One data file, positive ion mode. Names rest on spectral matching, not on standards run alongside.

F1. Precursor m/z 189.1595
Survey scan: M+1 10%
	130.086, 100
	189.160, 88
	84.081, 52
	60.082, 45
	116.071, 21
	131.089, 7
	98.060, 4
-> The precursor loses C3H9N (trimethylamine) to 130.086. Characteristic ions: 60.082 protonated trimethylamine. [M+H]+ of Nepsilon,nepsilon,nepsilon-trimethyllysine (C9H20N2O2); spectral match. C[N+](C)(C)CCCCC(N)C(=O)[O-]. Compound class: Organic acids and derivatives > Carboxylic acids and derivatives. Retention 886 s. Energy setting: 30.

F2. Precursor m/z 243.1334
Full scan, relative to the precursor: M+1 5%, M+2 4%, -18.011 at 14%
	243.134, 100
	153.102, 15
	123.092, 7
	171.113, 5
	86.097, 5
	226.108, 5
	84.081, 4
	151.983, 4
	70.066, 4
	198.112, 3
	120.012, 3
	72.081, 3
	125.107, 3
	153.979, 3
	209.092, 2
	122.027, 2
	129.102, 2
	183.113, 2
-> Assigned ions: 171.113 C8H15N2O2+, 153.102 C8H13N2O+, 123.092 C7H11N2+. The ion is C11H19N2O4+. Retention 886 s. Energy setting: 30.

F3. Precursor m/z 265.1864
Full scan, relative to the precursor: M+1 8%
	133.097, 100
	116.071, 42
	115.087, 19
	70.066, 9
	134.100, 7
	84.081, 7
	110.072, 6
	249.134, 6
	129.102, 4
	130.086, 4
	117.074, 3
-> Fragments: 133.097 C5H13N2O2+, 116.071 C5H10NO2+, 115.087 C5H11N2O+, 70.066 C4H8N+. The ion is C10H25N4O4+. Class: Carboxylic acids and derivatives. Retention 887 s. Energy setting: 30.

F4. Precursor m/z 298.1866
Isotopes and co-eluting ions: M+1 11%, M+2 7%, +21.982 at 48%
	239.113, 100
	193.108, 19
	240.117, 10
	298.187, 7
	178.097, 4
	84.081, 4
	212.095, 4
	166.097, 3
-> The ion is C13H24N5O3+. Another ion of the same compound would help confirm this. Retention 889 s. Energy setting: 30.

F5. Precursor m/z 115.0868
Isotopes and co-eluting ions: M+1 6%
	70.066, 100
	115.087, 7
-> The ion is C5H11N2O+. Class: Carboxylic acids and derivatives. Retention 889 s. Energy setting: 30.
Structure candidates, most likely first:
3-aminopiperidin-2-one, NC1CCCNC1=O as [M+H]+, p=0.25
Ornithine, NCCCC(N)C(=O)O as [M+H-H2O]+, p=0.25
prolinamide, NC(=O)C1CCCN1 as [M+H]+, p=0.07
other, p=0.43

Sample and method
Source: Mus musculus gut microbiota
MS platform: Thermo Q Exactive Orbitrap
Sample metadata: dose: 4 g/L; time: 24 h; material: culture medium of fecal microbiota; treatment: 13C-inulin; method: HILIC positive mode; matrix: Media
Dataset: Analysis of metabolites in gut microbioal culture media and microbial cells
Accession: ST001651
